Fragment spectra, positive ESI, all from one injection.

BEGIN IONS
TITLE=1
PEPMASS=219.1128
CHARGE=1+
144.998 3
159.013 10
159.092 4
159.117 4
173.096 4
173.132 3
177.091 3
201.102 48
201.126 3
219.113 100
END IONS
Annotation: Likely formula C12H14N2O2 ([M+H]+, ion C12H15N2O2+). Confidence 0.85. Elutes at 12.2 min.
Candidates for C12H14N2O2 [M+H]+, with the chance of each: 3-(5,6-dimethyl-1H-benzimidazol-2-yl)propanoic acid, Cc1cc2nc(CCC(=O)O)[nH]c2cc1C: 0.16; 4-(1-methylbenzimidazol-2-yl)butanoic acid, Cn1c(CCCC(=O)O)nc2ccccc21: 0.03; something else: 0.81
Assigned peaks: 159.092: C10H11N2+ (C2H4O2 lost); 177.091: C11H13O2+ (CH2N2 lost); 201.102: C12H13N2O+ (H2O lost); 219.113: C12H15N2O2+ precursor

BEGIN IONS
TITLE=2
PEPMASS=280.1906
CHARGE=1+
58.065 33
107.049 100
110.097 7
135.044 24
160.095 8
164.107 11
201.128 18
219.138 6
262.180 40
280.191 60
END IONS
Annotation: Composition C16H26NO3+; not identified further. Confidence 1.00. Elutes at 12.8 min.
Assigned peaks: 58.065: C3H8N+; 107.049: C7H7O+; 110.097: C7H12N+; 135.044: C8H7O2+; 164.107: C10H14NO+; 201.128: C14H17O+ (C2H9NO2 lost); 219.138: C14H19O2+ (C2H7NO lost); 262.180: C16H24NO2+ (H2O lost); 280.191: C16H26NO3+ precursor

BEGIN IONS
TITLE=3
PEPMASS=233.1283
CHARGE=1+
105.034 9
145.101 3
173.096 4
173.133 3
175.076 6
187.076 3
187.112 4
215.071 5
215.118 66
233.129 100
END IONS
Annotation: Likely formula C13H16N2O2 ([M+H]+, ion C13H17N2O2+). Confidence 0.94. Elutes at 12.7 min.
Candidates for C13H16N2O2 [M+H]+, with the chance of each: Pirmagrel, O=C(O)CCCCCc1cccc2cncn12: 0.14; something else: 0.86
Assigned peaks: 105.034: C7H5O+; 145.101: C11H13+ (C2H4N2O2 lost); 173.096: C12H13O+ (CH4N2O lost); 175.076: C11H11O2+ (C2H6N2 lost); 187.076: C12H11O2+ (CH6N2 lost); 215.118: C13H15N2O+ (H2O lost); 233.129: C13H17N2O2+ precursor

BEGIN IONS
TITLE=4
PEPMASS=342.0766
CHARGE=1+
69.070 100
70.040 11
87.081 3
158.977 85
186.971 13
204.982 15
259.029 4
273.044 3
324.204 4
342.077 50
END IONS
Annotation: [M+H]+ of Propiconazole (C15H17Cl2N3O2); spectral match. C1(Cn2cncn2)(c2ccc(Cl)cc2Cl)OCC(CCC)O1 A positional isomer or stereoisomer could give the same spectrum. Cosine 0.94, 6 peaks. Elutes at 18.7 min.
Assigned peaks: 69.070: C5H9+; 158.977: C7H5Cl2+; 186.971: C8H5Cl2O+; 204.982: C8H7Cl2O2+; 342.077: C15H18Cl2N3O2+ precursor

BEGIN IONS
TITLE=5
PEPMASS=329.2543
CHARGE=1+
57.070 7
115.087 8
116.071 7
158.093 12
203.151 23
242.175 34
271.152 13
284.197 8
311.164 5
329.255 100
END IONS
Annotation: Likely formula C16H32N4O3 ([M+H]+, ion C16H33N4O3+). Class: Carboxylic acids and derivatives. Confidence 0.96. Elutes at 13.8 min.
Assigned peaks: 57.070: C4H9+; 115.087: C5H11N2O+; 116.071: C5H10NO2+; 158.093: C6H12N3O2+; 203.151: C8H19N4O2+; 242.175: C13H24NO3+ (C3H9N3 lost); 284.197: C14H26N3O3+ (C2H7N lost); 329.255: C16H33N4O3+ precursor

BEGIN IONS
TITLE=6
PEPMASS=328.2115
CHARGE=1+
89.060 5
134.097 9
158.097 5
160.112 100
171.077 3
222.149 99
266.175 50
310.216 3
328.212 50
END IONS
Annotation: Composition C17H30NO5+; not identified further. Confidence 0.99. Elutes at 12.5 min.
Assigned peaks: 134.097: C9H12N+; 158.097: C11H12N+; 160.112: C11H14N+; 222.149: C13H20NO2+; 266.175: C15H24NO3+ (C2H6O2 lost); 328.212: C17H30NO5+ precursor

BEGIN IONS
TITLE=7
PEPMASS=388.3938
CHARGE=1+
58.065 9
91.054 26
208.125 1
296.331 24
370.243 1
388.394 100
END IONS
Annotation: Composition C27H50N+; not identified further. Confidence 1.00. Elutes at 19.3 min.
Assigned peaks: 58.065: C3H8N+; 91.054: C7H7+; 296.331: C20H42N+ (C7H8 lost); 388.394: C27H50N+ precursor

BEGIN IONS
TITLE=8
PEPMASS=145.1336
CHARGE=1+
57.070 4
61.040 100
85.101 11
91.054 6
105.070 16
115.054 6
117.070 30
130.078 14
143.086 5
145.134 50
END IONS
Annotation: Likely formula C7H16N2O ([M+H]+, ion C7H17N2O+). Confidence 0.99. Elutes at 14.4 min.
Candidates for C7H16N2O [M+H]+, with the chance of each: N-hexyl-N-methylnitrous amide, CCCCCCN(C)N=O: 0.10; something else: 0.90
Assigned peaks: 85.101: C6H13+ (CH4N2O lost); 145.134: C7H17N2O+ precursor

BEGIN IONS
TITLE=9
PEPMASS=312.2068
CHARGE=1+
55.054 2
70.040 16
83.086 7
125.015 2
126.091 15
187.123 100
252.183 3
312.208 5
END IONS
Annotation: Composition C19H26N3O+; not identified further. Confidence 0.99. Elutes at 18.2 min.
Assigned peaks: 83.086: C6H11+; 126.091: C7H12NO+; 187.123: C12H15N2+; 312.208: C19H26N3O+ precursor

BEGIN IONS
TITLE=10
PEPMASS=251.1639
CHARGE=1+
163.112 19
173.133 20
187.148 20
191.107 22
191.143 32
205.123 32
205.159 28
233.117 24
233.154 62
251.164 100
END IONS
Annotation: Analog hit: artemisinin | CC1CCC2C(C)C(=O)OC3OC4(C)CCC1C32OO4 | [M+H-H2O]+ | delta -13.9793 | +H2 -O. 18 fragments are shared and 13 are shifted. Ion formula C15H23O3+. Reads as a carbonyl reduced to CH2. Treat the relationship as a lead only. Elutes at 14.8 min.
Assigned peaks: 163.112: C11H15O+ (C4H8O2 lost); 173.133: C13H17+ (C2H6O3 lost); 187.148: C14H19+ (CH2O2 + H2O lost); 191.107: C12H15O2+ (C3H8O lost); 191.143: C13H19O+ (C2H4O2 lost); 205.123: C13H17O2+ (C2H6O lost); 205.159: C14H21O+ (CH2O2 lost); 233.154: C15H21O2+ (H2O lost); 251.164: C15H23O3+ precursor

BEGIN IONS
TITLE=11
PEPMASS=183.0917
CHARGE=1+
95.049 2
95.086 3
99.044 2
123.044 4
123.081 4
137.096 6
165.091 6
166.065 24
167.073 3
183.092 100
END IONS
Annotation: Likely formula C12H10N2 ([M+H]+, ion C12H11N2+). Confidence 0.98. Elutes at 12.5 min.
Assigned peaks: 166.065: C12H8N+ (NH3 lost); 167.073: C12H9N+•; 183.092: C12H11N2+ precursor

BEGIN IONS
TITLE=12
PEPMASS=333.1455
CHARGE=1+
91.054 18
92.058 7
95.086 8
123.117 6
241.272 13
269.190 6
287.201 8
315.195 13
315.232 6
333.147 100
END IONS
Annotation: Composition C20H22NaO3+; not identified further. This ion alone may not settle the call. Confidence 0.96. Elutes at 18.4 min.
Assigned peaks: 91.054: C7H7+; 95.086: C7H11+; 123.117: C9H15+; 333.147: C20H22NaO3+ precursor

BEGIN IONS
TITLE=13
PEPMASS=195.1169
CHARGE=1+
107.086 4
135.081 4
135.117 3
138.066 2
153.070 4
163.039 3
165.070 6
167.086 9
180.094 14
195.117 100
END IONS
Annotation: Composition C15H15+; not identified further. Confidence 0.95. Elutes at 18.8 min.
Assigned peaks: 107.086: C8H11+ (C7H4 lost); 153.070: C12H9+ (C3H6 lost); 165.070: C13H9+ (C2H6 lost); 167.086: C13H11+ (C2H4 lost); 180.094: C14H12+•; 195.117: C15H15+ precursor

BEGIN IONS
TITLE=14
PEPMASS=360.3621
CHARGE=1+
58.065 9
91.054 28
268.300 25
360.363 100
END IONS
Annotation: Cetalkonium, CCCCCCCCCCCCCCCC[N+](C)(C)Cc1ccccc1 or a close isomer (C25H46N, [M]+). Confidence 0.97. Elutes at 18.9 min.
Candidates for C25H46N [M]+, with the chance of each: Cetalkonium, CCCCCCCCCCCCCCCC[N+](C)(C)Cc1ccccc1: 0.97; something else: 0.03
Assigned peaks: 58.065: C3H8N+; 91.054: C7H7+; 268.300: C18H38N+ (C7H8 lost); 360.363: C25H46N+ precursor

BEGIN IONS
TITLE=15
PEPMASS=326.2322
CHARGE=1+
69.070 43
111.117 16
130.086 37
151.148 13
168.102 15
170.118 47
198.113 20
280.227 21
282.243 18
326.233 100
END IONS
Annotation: Composition C18H32NO4+; not identified further. Confidence 0.98. Elutes at 18.3 min.
Assigned peaks: 69.070: C5H9+; 111.117: C8H15+; 130.086: C6H12NO2+; 151.148: C11H19+; 168.102: C9H14NO2+; 170.118: C9H16NO2+; 198.113: C10H16NO3+; 280.227: C17H30NO2+ (CH2O2 lost); 282.243: C17H32NO2+ (CO2 lost); 326.233: C18H32NO4+ precursor

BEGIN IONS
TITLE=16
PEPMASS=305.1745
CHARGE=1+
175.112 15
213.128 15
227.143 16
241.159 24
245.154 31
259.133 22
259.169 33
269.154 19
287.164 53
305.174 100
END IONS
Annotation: Level 3: related to the [M+H]+ ion of parthenolide, C=C1C(=O)OC2C1CCC(C)=CCCC1(C)OC21, with +C3H4O (+56.0262 Da). 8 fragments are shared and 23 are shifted. That gives C18H24O4 ([M+H]+). The scaffold is a hypothesis. Elutes at 14.6 min.
Assigned peaks: 175.112: C12H15O+; 213.128: C15H17O+ (C3H8O3 lost); 227.143: C16H19O+ (C2H6O3 lost); 241.159: C17H21O+ (CH2O2 + H2O lost); 245.154: C16H21O2+ (C2H4O2 lost); 259.133: C16H19O3+ (C2H6O lost); 259.169: C17H23O2+ (CH2O2 lost); 269.154: C18H21O2+ (2 H2O lost); 287.164: C18H23O3+ (H2O lost); 305.174: C18H25O4+ precursor

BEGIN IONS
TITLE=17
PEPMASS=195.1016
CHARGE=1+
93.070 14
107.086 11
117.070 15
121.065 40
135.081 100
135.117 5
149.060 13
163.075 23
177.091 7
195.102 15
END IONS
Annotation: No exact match. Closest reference: Vanylglycol, COc1cc(C(O)CO)ccc1O ([M+H-H2O]+ 167.0703), shifted by +28.0313 (+C2H4). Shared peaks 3, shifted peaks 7. That gives C11H15O3+. The scaffold is a hypothesis. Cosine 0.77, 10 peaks. Elutes at 17.4 min.
Assigned peaks: 107.086: C8H11+ (C3H4O3 lost); 121.065: C8H9O+ (C3H6O2 lost); 135.081: C9H11O+ (C2H4O2 lost); 149.060: C9H9O2+ (C2H6O lost); 163.075: C10H11O2+ (CH4O lost); 177.091: C11H13O2+ (H2O lost); 195.102: C11H15O3+ precursor

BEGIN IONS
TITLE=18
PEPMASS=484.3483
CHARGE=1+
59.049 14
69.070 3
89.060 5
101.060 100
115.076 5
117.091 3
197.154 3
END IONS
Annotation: Likely formula C23H46O9 ([M+NH4]+, ion C23H50NO9+). Confidence 0.92. Elutes at 17.7 min.
Assigned peaks: 59.049: C3H7O+; 89.060: C4H9O2+; 101.060: C5H9O2+; 115.076: C6H11O2+

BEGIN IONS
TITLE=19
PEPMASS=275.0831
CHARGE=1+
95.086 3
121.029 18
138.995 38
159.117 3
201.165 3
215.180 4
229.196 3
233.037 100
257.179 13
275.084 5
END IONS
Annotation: Likely formula C16H15ClO2 ([M+H]+, ion C16H16ClO2+). Confidence 0.94. Elutes at 19.5 min.
Candidates for C16H15ClO2 [M+H]+, with the chance of each: (4-chlorophenyl)-(4-propan-2-yloxyphenyl)methanone, CC(C)Oc1ccc(C(=O)c2ccc(Cl)cc2)cc1: 0.30; (3-chlorophenyl)-(4-propan-2-yloxyphenyl)methanone, CC(C)Oc1ccc(C(=O)c2cccc(Cl)c2)cc1: 0.24; (2-chlorophenyl)-(4-propan-2-yloxyphenyl)methanone, CC(C)Oc1ccc(C(=O)c2ccccc2Cl)cc1: 0.12; something else: 0.34
Assigned peaks: 121.029: C7H5O2+; 138.995: C7H4ClO+; 233.037: C13H10ClO2+ (C3H6 lost); 275.084: C16H16ClO2+ precursor

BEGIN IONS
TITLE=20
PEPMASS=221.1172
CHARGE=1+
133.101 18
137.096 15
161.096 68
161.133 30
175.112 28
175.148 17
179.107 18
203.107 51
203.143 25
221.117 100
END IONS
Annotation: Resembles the [M+H]+ spectrum of Eremofortin B (CC(C)=C1CC2(C)C(=CC1=O)C1OC1C(O)C2C, m/z 249.1485); the precursor differs by -C2H4. 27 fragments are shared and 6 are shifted. Ion C13H17O3+, neutral C13H16O3. The link is tentative. Elutes at 14.5 min.
Assigned peaks: 133.101: C10H13+ (C3H4O3 lost); 137.096: C9H13O+ (C4H4O2 lost); 161.096: C11H13O+ (C2H4O2 lost); 175.112: C12H15O+ (CH2O2 lost); 179.107: C11H15O2+ (C2H2O lost); 203.107: C13H15O2+ (H2O lost); 221.117: C13H17O3+ precursor

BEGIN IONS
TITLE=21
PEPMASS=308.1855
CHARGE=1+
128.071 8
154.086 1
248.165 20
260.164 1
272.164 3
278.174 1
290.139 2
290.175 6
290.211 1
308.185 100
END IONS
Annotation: Likely formula C17H25NO4 ([M+H]+, ion C17H26NO4+). Confidence 0.75. Elutes at 13.3 min.
Assigned peaks: 128.071: C6H10NO2+; 154.086: C8H12NO2+; 248.165: C15H22NO2+ (C2H4O2 lost); 260.164: C16H22NO2+ (CH4O2 lost); 272.164: C17H22NO2+ (2 H2O lost); 290.175: C17H24NO3+ (H2O lost); 308.185: C17H26NO4+ precursor

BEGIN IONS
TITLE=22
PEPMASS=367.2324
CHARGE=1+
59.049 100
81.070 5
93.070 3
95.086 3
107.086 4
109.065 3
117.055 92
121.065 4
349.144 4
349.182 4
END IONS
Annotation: Ion formula probably C17H35O8+. Confidence 0.51. Elutes at 15.4 min.
Assigned peaks: 59.049: C3H7O+; 81.070: C6H9+; 117.055: C5H9O3+

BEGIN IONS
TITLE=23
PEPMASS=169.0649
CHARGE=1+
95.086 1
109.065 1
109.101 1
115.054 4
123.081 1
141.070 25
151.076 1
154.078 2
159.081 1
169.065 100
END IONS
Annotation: Composition C12H9O+; not identified further. Confidence 0.99. Elutes at 19.2 min.
Assigned peaks: 115.054: C9H7+ (C3H2O lost); 141.070: C11H9+ (CO lost); 169.065: C12H9O+ precursor

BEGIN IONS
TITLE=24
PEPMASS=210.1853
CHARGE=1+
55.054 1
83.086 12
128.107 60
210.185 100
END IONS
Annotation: Composition C13H24NO+; not identified further. Confidence 1.00. Elutes at 18.6 min.
Candidates for C13H23NO [M+H]+, with the chance of each: N,N-dicyclohexylformamide, O=CN(C1CCCCC1)C1CCCCC1: 0.22; N-cyclohexylcyclohexanecarboxamide, O=C(NC1CCCCC1)C1CCCCC1: 0.05; something else: 0.73
Assigned peaks: 83.086: C6H11+; 128.107: C7H14NO+ (C6H10 lost); 210.185: C13H24NO+ precursor

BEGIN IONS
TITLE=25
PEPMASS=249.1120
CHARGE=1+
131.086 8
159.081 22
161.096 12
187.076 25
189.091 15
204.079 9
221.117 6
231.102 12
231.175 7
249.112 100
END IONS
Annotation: Composition C14H17O4+; not identified further. Confidence 1.00. Elutes at 12.4 min.
Assigned peaks: 131.086: C10H11+; 159.081: C11H11O+ (C3H6O3 lost); 161.096: C11H13O+ (C3H4O3 lost); 187.076: C12H11O2+ (C2H6O2 lost); 189.091: C12H13O2+ (C2H4O2 lost); 204.079: C12H12O3+•; 221.117: C13H17O3+ (CO lost); 231.102: C14H15O3+ (H2O lost); 249.112: C14H17O4+ precursor

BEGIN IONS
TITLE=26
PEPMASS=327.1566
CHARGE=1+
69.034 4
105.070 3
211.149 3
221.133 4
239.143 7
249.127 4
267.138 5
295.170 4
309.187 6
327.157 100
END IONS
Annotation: Likely formula C18H24O4 ([M+Na]+, ion C18H24NaO4+). Confidence 0.90. Elutes at 19.1 min.
Candidates for C18H24O4 [M+Na]+, with the chance of each: Estetrol, CC12CCC3c4ccc(O)cc4CCC3C1C(O)C(O)C2O: 0.15; CC12CCC3c4ccc(O)cc4CC(O)C3C1CC(O)C2O: 0.05; CC(C)C12OC1C=C1C3(C)CCC(O)CC3CC3OC13C2=O: 0.03; something else: 0.77
Assigned peaks: 69.034: C4H5O+; 105.070: C8H9+; 211.149: C16H19+; 221.133: C17H17+; 239.143: C17H19O+ (CH5NaO3 lost); 249.127: C18H17O+ (H7NaO3 lost); 267.138: C18H19O2+ (H5NaO2 lost); 327.157: C18H24NaO4+ precursor

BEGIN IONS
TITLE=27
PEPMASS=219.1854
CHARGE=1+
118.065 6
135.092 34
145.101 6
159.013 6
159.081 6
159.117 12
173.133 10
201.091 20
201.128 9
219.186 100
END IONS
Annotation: Likely formula C14H22N2 ([M+H]+, ion C14H23N2+). Confidence 0.92. Elutes at 13.5 min.
Assigned peaks: 118.065: C8H8N+; 135.092: C8H11N2+ (C6H12 lost); 145.101: C11H13+ (C3H10N2 lost); 159.117: C12H15+ (C2H8N2 lost); 173.133: C13H17+ (CH6N2 lost); 219.186: C14H23N2+ precursor

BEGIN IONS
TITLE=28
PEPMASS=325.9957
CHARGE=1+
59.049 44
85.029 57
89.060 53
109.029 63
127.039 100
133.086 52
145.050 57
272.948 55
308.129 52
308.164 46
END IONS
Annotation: Chloralose, OCC(O)C1OC2OC(C(Cl)(Cl)Cl)OC2C1O or a close isomer (C8H11Cl3O6, [M+NH4]+). Confidence 1.00. Elutes at 13.6 min.
Candidates for C8H11Cl3O6 [M+NH4]+, with the chance of each: Chloralose, OCC(O)C1OC2OC(C(Cl)(Cl)Cl)OC2C1O: 1.00; something else: 0.00
Assigned peaks: 59.049: C3H7O+; 85.029: C4H5O2+; 89.060: C4H9O2+; 109.029: C6H5O2+; 127.039: C6H7O3+; 133.086: C6H13O3+; 145.050: C6H9O4+; 272.948: C8H8Cl3O4+ (2 H2O + NH3 lost)

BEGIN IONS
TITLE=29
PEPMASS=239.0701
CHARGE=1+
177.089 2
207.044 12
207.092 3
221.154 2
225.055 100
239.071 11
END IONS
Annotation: Composition C15H11O3+; not identified further. Confidence 0.97. Elutes at 16.2 min.
Assigned peaks: 225.055: C14H9O3+ (CH2 lost); 239.071: C15H11O3+ precursor

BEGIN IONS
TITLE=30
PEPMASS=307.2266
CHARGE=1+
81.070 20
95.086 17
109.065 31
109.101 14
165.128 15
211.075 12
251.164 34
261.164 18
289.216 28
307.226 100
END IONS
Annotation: Composition C19H31O3+; not identified further. Confidence 1.00. Elutes at 19.4 min.
Assigned peaks: 81.070: C6H9+; 95.086: C7H11+; 109.065: C7H9O+; 109.101: C8H13+; 165.128: C11H17O+; 251.164: C15H23O3+ (C4H8 lost); 289.216: C19H29O2+ (H2O lost); 307.226: C19H31O3+ precursor

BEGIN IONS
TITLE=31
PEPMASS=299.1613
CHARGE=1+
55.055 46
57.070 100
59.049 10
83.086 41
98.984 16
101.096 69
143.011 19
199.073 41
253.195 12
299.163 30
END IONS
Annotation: Composition C12H28O6P+; not identified further. Confidence 1.00. Elutes at 19.3 min.
Assigned peaks: 55.055: C4H7+; 57.070: C4H9+; 59.049: C3H7O+; 83.086: C6H11+; 98.984: H4O4P+; 101.096: C6H13O+; 143.011: C2H8O5P+; 199.073: C6H16O5P+; 299.163: C12H28O6P+ precursor

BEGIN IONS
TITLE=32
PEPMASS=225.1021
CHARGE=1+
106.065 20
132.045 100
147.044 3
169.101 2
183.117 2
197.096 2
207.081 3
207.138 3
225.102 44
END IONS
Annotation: Composition C14H13N2O+; not identified further. Confidence 1.00. Elutes at 15.8 min.
Assigned peaks: 106.065: C7H8N+; 132.045: C8H6NO+ (C6H7N lost); 225.102: C14H13N2O+ precursor

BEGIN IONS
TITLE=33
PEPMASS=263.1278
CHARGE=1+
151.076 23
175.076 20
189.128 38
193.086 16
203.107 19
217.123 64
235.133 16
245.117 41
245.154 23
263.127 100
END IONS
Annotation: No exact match. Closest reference: Terrecyclic Acid, C=C1C(=O)CC2C3CCC(C(=O)O)C12CC3(C)C ([M+H]+ 249.1485), shifted by +13.9793 (+O -H2). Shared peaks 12, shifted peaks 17. That gives C15H18O4 ([M+H]+). Most simply CH2 oxidized to a carbonyl, position undetermined. The scaffold is a hypothesis. Elutes at 13.8 min.
Assigned peaks: 151.076: C9H11O2+; 175.076: C11H11O2+ (C4H8O2 lost); 189.128: C13H17O+ (C2H2O3 lost); 193.086: C11H13O3+ (C4H6O lost); 203.107: C13H15O2+ (C2H4O2 lost); 217.123: C14H17O2+ (CH2O2 lost); 235.133: C14H19O3+ (CO lost); 245.117: C15H17O3+ (H2O lost); 263.127: C15H19O4+ precursor

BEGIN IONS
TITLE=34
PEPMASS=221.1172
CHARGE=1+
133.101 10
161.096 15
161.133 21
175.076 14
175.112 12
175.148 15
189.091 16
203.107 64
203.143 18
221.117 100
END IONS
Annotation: Level 3: related to the [M+H]+ ion of Terrecyclic Acid, C=C1C(=O)CC2C3CCC(C(=O)O)C12CC3(C)C, with -C2H4 (-28.0313 Da). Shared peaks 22, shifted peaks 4. Formula C13H16O3, [M+H]+. The link is tentative. Elutes at 15.7 min.
Assigned peaks: 133.101: C10H13+ (C3H4O3 lost); 161.096: C11H13O+ (C2H4O2 lost); 175.076: C11H11O2+ (C2H6O lost); 175.112: C12H15O+ (CH2O2 lost); 203.107: C13H15O2+ (H2O lost); 221.117: C13H17O3+ precursor

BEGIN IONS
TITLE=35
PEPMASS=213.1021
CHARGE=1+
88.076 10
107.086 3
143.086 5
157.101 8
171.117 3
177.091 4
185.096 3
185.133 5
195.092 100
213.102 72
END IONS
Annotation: Likely formula C13H12N2O ([M+H]+, ion C13H13N2O+). Confidence 0.95. Elutes at 12.3 min.
Candidates for C13H12N2O [M+H]+, with the chance of each: Cordysinin C, CC(O)c1nccc2c1[nH]c1ccccc12: 0.28; 1-(9H-pyrido[3,4-b]indol-3-yl)ethanol, CC(O)c1cc2c(cn1)[nH]c1ccccc12: 0.06; 2-(9H-beta-Carbolin-1-yl)ethanol, OCCc1nccc2c1[nH]c1ccccc12: 0.05; something else: 0.61
Assigned peaks: 143.086: C11H11+ (C2H2N2O lost); 157.101: C12H13+ (CN2O lost); 195.092: C13H11N2+ (H2O lost); 213.102: C13H13N2O+ precursor

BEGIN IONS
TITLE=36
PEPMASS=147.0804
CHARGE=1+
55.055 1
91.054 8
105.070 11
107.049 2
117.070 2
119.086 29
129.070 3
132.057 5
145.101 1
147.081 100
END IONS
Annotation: Composition C10H11O+; not identified further. Class: Benzene and substituted derivatives. Confidence 1.00. Elutes at 18.9 min.
Assigned peaks: 91.054: C7H7+ (C3H4O lost); 105.070: C8H9+ (C2H2O lost); 107.049: C7H7O+ (C3H4 lost); 117.070: C9H9+ (CH2O lost); 119.086: C9H11+ (CO lost); 129.070: C10H9+ (H2O lost); 132.057: C9H8O+•; 147.081: C10H11O+ precursor

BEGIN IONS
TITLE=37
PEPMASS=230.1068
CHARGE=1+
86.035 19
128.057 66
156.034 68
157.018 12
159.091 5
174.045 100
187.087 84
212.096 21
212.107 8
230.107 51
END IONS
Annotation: Likely formula C8H15N5OS ([M+H]+, ion C8H16N5OS+). Class: Triazines. Confidence 0.98. Elutes at 13.9 min.
Candidates for C8H15N5OS [M+H]+, with the chance of each: CS(=O)c1nc(N)nc(NC(C)(C)C)n1 (in silico): 0.20; something else: 0.80
Assigned peaks: 157.018: C4H5N4OS+ (C4H11N lost); 212.096: C8H14N5S+ (H2O lost); 230.107: C8H16N5OS+ precursor

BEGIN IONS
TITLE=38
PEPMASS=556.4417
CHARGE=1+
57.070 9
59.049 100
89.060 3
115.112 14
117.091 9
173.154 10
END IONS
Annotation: Likely formula C28H58O9 ([M+NH4]+, ion C28H62NO9+). Confidence 0.97. Elutes at 19.7 min.
Candidates for C28H58O9 [M+NH4]+, with the chance of each: CCCCOCC(C)OCC(C)OCC(C)OCC(C)OCC(C)OCC(C)OCC(C)OCC(C)O: 0.49; CCCCOC(C)COC(C)COC(C)COC(C)COC(C)COC(C)COC(C)COC(C)CO: 0.08; something else: 0.43
Assigned peaks: 57.070: C4H9+; 59.049: C3H7O+; 115.112: C7H15O+; 117.091: C6H13O2+; 173.154: C10H21O2+

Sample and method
MS platform: Q Exactive HF
Sample metadata: extract: solid-phase extraction (HLB disk), acetonitrile/water 10:90; material: river surface water; setting: river, Luxembourg monitoring; method: LC-HRMS Q Exactive HF, positive mode
Project: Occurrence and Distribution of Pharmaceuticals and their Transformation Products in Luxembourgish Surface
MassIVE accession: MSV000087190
